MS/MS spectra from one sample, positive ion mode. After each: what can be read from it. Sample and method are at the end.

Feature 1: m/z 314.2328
strong (>30%): 85.029 [C4H5O2+] 314.233 [C17H32NO4+ (precursor)]
medium (5-30%): 60.082 [C3H10N+] 69.071 [C5H9+] 81.071 [C6H9+] 153.128 [C10H17O+ (C7H15NO3 lost)] 255.159 273.100 291.111
weak (<5%): 135.117 [C10H15+ (C7H17NO4 lost)]
Annotation: Lipid: CAR 10:1 (C17H31NO4, [M+H]+). The chain is known only by its carbons and double bonds. Elutes at 249 s.

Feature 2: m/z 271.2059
strong (>30%): 253.195 [C19H25+ (H2O lost)] 271.206 [C19H27O+ (precursor)]
medium (5-30%): 81.071 [C6H9+ (C13H18O lost)] 95.086 [C7H11+ (C12H16O lost)] 107.086 [C8H11+ (C11H16O lost)] 131.086 [C10H11+ (C9H16O lost)] 147.117 [C11H15+ (C8H12O lost)] 161.132 [C12H17+ (C7H10O lost)] 189.128 [C13H17O+ (C6H10 lost)] 213.164 [C16H21+ (C3H6O lost)]
Annotation: Ion formula C19H27O+; adduct and structure open. Likely class: Steroids and steroid derivatives. Elutes at 251 s.

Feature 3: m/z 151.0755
strong (>30%): 107.086 [C8H11+ (CO2 lost)]
medium (5-30%): 91.055 [C7H7+ (C2H4O2 lost)] 105.070 [C8H9+ (CH2O2 lost)] 109.065 [C7H9O+ (C2H2O lost)] 133.065 [C9H9O+ (H2O lost)] 151.075 [C9H11O2+ (precursor)]
weak (<5%): 79.055
Annotation: Ion C9H11O2+, likely [M+H]+ of C9H10O2; structure open. Likely class: Benzene and substituted derivatives. Elutes at 252 s.
Candidates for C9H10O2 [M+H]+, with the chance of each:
3,4-Dimethylbenzoic acid, Cc1ccc(C(=O)O)cc1C 0.23
Hydrocinnamic acid, O=C(O)CCc1ccccc1 0.09
3,5-dimethylbenzoic acid, Cc1cc(C)cc(C(=O)O)c1 0.08
2,3-dimethylbenzoic acid, Cc1cccc(C(=O)O)c1C 0.07
2,4-dimethylbenzoic acid, Cc1ccc(C(=O)O)c(C)c1 0.05
none of these 0.48

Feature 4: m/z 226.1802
strong (>30%): 163.148 [C12H19+ (CH5NO2 lost)] 180.175 [C12H22N+ (CH2O2 lost)] 226.180 [C13H24NO2+ (precursor)]
medium (5-30%): 81.071 [C6H9+ (C7H15NO2 lost)] 83.086 [C6H11+ (C7H13NO2 lost)] 95.086 [C7H11+ (C6H13NO2 lost)] 97.102 [C7H13+ (C6H11NO2 lost)] 107.086 [C8H11+ (C5H13NO2 lost)] 121.102 [C9H13+ (C4H11NO2 lost)] 181.159 [C12H21O+ (CH3NO lost)]
Annotation: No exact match. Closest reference: FA 13:1;O2 ([M+H-H2O]+ 227.1642), shifted by -0.9840 (+HN -O). 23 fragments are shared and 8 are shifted. That gives C13H24NO2+. Probably O replaced by NH (such as acid to amide); the site is not known. Treat the relationship as a lead only. Elutes at 261 s.

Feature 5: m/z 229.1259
strong (>30%): 67.055 [C5H7+ (C7H14O2S lost)] 81.071 [C6H9+ (C6H12O2S lost)] 87.027 [C4H7S+ (C8H14O2 lost)]
medium (5-30%): 55.019 [C3H3O+ (C9H18OS lost)] 55.055 [C4H7+ (C8H14O2S lost)] 69.071 [C5H9+ (C7H12O2S lost)] 73.011 [C3H5S+ (C9H16O2 lost)] 101.043 [C5H9S+ (C7H12O2 lost)] 123.117 [C9H15+ (C3H6O2S lost)] 229.124 [C12H21O2S+ (precursor)]
Annotation: Ion formula C12H21O2S+; adduct and structure open. Elutes at 262 s.

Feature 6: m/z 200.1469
strong (>30%): 116.053 [C5H10NS+ (C6H12 lost)] 200.147 [C11H22NS+ (precursor)]
medium (5-30%): 55.055 [C4H7+ (C7H15NS lost)] 57.071 [C4H9+ (C7H13NS lost)] 69.071 [C5H9+ (C6H13NS lost)] 74.007 [C2H4NS+ (C9H18 lost)] 81.070 [C6H9+ (C5H13NS lost)] 83.086 [C6H11+ (C5H11NS lost)] 99.027 [C5H7S+ (C6H15N lost)] 183.120 [C11H19S+ (NH3 lost)]
Annotation: Ion formula C11H22NS+; adduct and structure open. Elutes at 262 s.

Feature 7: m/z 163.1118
strong (>30%): 107.050 [C7H7O+ (C4H8 lost)] 135.081 [C9H11O+ (C2H4 lost)]
medium (5-30%): 105.034 [C7H5O+ (C4H10 lost)] 163.112 [C11H15O+ (precursor)]
Annotation: Ion formula C11H15O+; adduct and structure open. Possibly formed in the source. Elutes at 263 s.

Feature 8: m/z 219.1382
strong (>30%): 71.050 [C4H7O+ (C10H12O lost)] 121.065 [C8H9O+ (C6H10O lost)] 149.060 [C9H9O2+ (C5H10 lost)] 149.096 [C10H13O+ (C4H6O lost)] 219.138 [C14H19O2+ (precursor)]
medium (5-30%): 121.029 [C7H5O2+ (C7H14 lost)] 147.081 [C10H11O+ (C4H8O lost)] 173.096 [C12H13O+ (C2H6O lost)] 175.112 [C12H15O+ (C2H4O lost)] 201.128 [C14H17O+ (H2O lost)]
Annotation: Ion formula C14H19O2+; adduct and structure open. Elutes at 264 s.

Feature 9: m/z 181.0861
strong (>30%): 181.086 [C10H13O3+ (precursor)]
medium (5-30%): 71.050 [C4H7O+ (C6H6O2 lost)] 121.029 [C7H5O2+ (C3H8O lost)] 135.081 [C9H11O+ (CH2O2 lost)] 139.039 [C7H7O3+ (C3H6 lost)] 153.055 [C8H9O3+ (C2H4 lost)] 163.076 [C10H11O2+ (H2O lost)]
weak (<5%): 79.055 [C6H7+ (C4H6O3 lost)] 95.086 [C7H11+ (C3H2O3 lost)] 135.044 [C8H7O2+ (C2H6O lost)]
Annotation: Ion C10H13O3+, likely [M+H]+ of C10H12O3; structure open. Elutes at 265 s.
Candidates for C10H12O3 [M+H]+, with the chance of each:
1-(2,4-Dihydroxyphenyl)-1-butanone, CCCC(=O)c1ccc(O)cc1O 0.07
4-hydroxy-6-[(E)-pent-1-enyl]pyran-2-one, CCCC=Cc1cc(O)cc(=O)o1 0.05
none of these 0.88

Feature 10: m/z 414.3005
strong (>30%): 76.040 [C2H6NO2+] 158.081 [C7H12NO3+] 161.132 [C12H17+] 201.164 [C15H21+] 321.259 [C24H33+ (C2H7NO3 lost)] 339.268 [C24H35O+ (C2H5NO2 lost)] 414.304 [C26H40NO3+ (precursor)]
medium (5-30%): 121.102 [C9H13+] 147.117 [C11H15+] 215.180 [C16H23+ (C10H17NO3 lost)]
Annotation: Glycoursodeoxycholic acid, C26H43NO5, [M+H-2H2O]+, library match (level 2). SMILES O=C(CCC(C)C1CCC2C3C(O)CC4CC(O)CCC4(C)C3CCC12C)NCC(=O)O. Elutes at 266 s.

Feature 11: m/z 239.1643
strong (>30%): 211.169 [C13H23O2+ (CO lost)] 239.164 [C14H23O3+ (precursor)]
medium (5-30%): 57.034 [C3H5O+ (C11H18O2 lost)] 81.071 [C6H9+ (C8H14O3 lost)] 93.070 [C7H9+ (C7H14O3 lost)] 95.086 [C7H11+ (C7H12O3 lost)] 119.086 [C9H11+ (C5H12O3 lost)] 121.101 [C9H13+ (C5H10O3 lost)] 135.117 [C10H15+ (C4H8O3 lost)] 175.148 [C13H19+ (CH2O2 + H2O lost)]
Annotation: Ion formula C14H23O3+; adduct and structure open. Elutes at 268 s.

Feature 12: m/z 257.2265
strong (>30%): 257.227 [C19H29+ (precursor)]
medium (5-30%): 81.071 [C6H9+ (C13H20 lost)] 95.086 [C7H11+ (C12H18 lost)] 109.102 [C8H13+ (C11H16 lost)] 121.102 [C9H13+ (C10H16 lost)] 135.117 [C10H15+ (C9H14 lost)] 147.117 [C11H15+ (C8H14 lost)] 149.133 [C11H17+ (C8H12 lost)] 161.133 [C12H17+ (C7H12 lost)] 175.148 [C13H19+ (C6H10 lost)]
Annotation: Ion formula C19H29+; adduct and structure open. Likely class: Steroids and steroid derivatives. Elutes at 268 s.
Candidates, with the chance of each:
Androstane-3,17-diol, CC12CCC3C(CCC4CC(O)CCC43C)C1CCC2O as [M+H-2H2O]+ 0.11
CC12CCCC1C1CC=C3CC(O)CCC3(C)C1CC2 as [M+H-H2O]+ 0.09
CC12CCCC=C1CCC1C2CCC2(C)C(O)CCC12 as [M+H-H2O]+ 0.09
none of these 0.71

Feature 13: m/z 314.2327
strong (>30%): 85.029 [C4H5O2+] 314.233 [C17H32NO4+ (precursor)]
medium (5-30%): 60.082 [C3H10N+] 255.159 [C14H23O4+ (C3H9N lost)]
Annotation: [M+H]+ of CAR 10:1, C17H31NO4 (rule-based lipid annotation). The chain is known only by its carbons and double bonds. Elutes at 270 s.

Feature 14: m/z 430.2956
strong (>30%): 76.040 [C2H6NO2+] 209.133 [C16H17+] 319.242 [C24H31+ (C2H9NO4 lost)] 337.253 [C24H33O+ (C2H7NO3 lost)] 412.285 [C26H38NO3+ (H2O lost)]
medium (5-30%): 158.081 [C7H12NO3+] 199.148 [C15H19+] 213.164 [C16H21+] 227.144 [C16H19O+] 430.296 [C26H40NO4+ (precursor)]
Annotation: Putatively glycocholic acid (C26H43NO6, [M+H-2H2O]+): CC(CCC(=O)NCC(=O)O)C1CCC2C3C(O)CC4CC(O)CCC4(C)C3CC(O)C12C. Elutes at 270 s.

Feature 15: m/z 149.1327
strong (>30%): 81.071 [C6H9+ (C5H8 lost)] 93.070 [C7H9+ (C4H8 lost)] 107.086 [C8H11+ (C3H6 lost)] 149.133 [C11H17+ (precursor)]
medium (5-30%): 67.055 [C5H7+ (C6H10 lost)] 69.071 [C5H9+ (C6H8 lost)] 79.055 [C6H7+ (C5H10 lost)] 121.029 121.065 121.101 [C9H13+ (C2H4 lost)]
Annotation: Ion formula C11H17+; adduct and structure open. Possibly formed in the source. Elutes at 274 s.

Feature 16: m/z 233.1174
strong (>30%): 149.060 [C9H9O2+ (C5H8O lost)] 205.123 [C13H17O2+ (CO lost)]
medium (5-30%): 69.034 [C4H5O+ (C10H12O2 lost)] 121.029 [C7H5O2+ (C7H12O lost)] 233.117 [C14H17O3+ (precursor)]
weak (<5%): 177.091
Annotation: Ion formula C14H17O3+; adduct and structure open. Likely class: Organooxygen compounds. Elutes at 275 s.

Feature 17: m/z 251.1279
strong (>30%): 149.060 [C9H9O2+ (C5H10O2 lost)] 205.123 [C13H17O2+ (CH2O2 lost)] 233.117 [C14H17O3+ (H2O lost)]
medium (5-30%): 69.034 [C4H5O+ (C10H14O3 lost)] 95.086 [C7H11+ (C7H8O4 lost)] 121.029 [C7H5O2+ (C7H14O2 lost)]
weak (<5%): 81.070 [C6H9+ (C8H10O4 lost)] 209.118
Annotation: Ion C14H19O4+, likely [M+H]+ of C14H18O4; structure open. Likely class: Organooxygen compounds. Elutes at 275 s.
Candidates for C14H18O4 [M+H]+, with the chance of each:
5-(4-ethoxyphenyl)-3-methyl-5-oxopentanoic acid, CCOc1ccc(C(=O)CC(C)CC(=O)O)cc1 0.22
6-(4-ethoxyphenyl)-6-oxohexanoic acid, CCOc1ccc(C(=O)CCCCC(=O)O)cc1 0.17
none of these 0.61

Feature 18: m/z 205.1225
strong (>30%): 149.060 [C9H9O2+ (C4H8 lost)] 205.123 [C13H17O2+ (precursor)]
medium (5-30%): 121.029 [C7H5O2+ (C6H12 lost)]
weak (<5%): 177.091
Annotation: Ion formula C13H17O2+; adduct and structure open. Possibly formed in the source. Elutes at 276 s.

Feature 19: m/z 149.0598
strong (>30%): 121.029 [C7H5O2+ (C2H4 lost)]
medium (5-30%): 65.039 [C5H5+ (C4H4O2 lost)] 81.070 93.070 [C7H9+ (C2O2 lost)] 107.086 111.045 [C6H7O2+ (C3H2 lost)] 121.065 [C8H9O+ (CO lost)] 121.102 149.060 [C9H9O2+ (precursor)]
weak (<5%): 79.055 [C6H7+ (C3H2O2 lost)]
Annotation: Ion formula C9H9O2+; adduct and structure open. Elutes at 276 s.

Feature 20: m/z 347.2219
strong (>30%): 165.091 [C10H13O2+ (C11H18O2 lost)] 203.107 [C13H15O2+ (C8H16O2 lost)]
medium (5-30%): 149.096 [C10H13O+ (C11H18O3 lost)] 177.091 [C11H13O2+ (C10H18O2 lost)] 177.127 [C12H17O+ (C9H14O3 lost)] 205.122 [C13H17O2+ (C8H14O2 lost)] 217.123 [C14H17O2+ (C7H14O2 lost)] 311.201 [C21H27O2+ (2 H2O lost)] 329.211 [C21H29O3+ (H2O lost)] 347.220 [C21H31O4+ (precursor)]
Annotation: Ion formula C21H31O4+; adduct and structure open. Elutes at 279 s.

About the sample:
Source: Homo sapiens
Mass spectrometer: Q Exactive
Sample metadata: method: C18 reverse phase, positive mode, Q Exactive; material: blood plasma; clinical group: Alzheimer's disease or chronic illness; extract: methanol-water (4:1)
Study: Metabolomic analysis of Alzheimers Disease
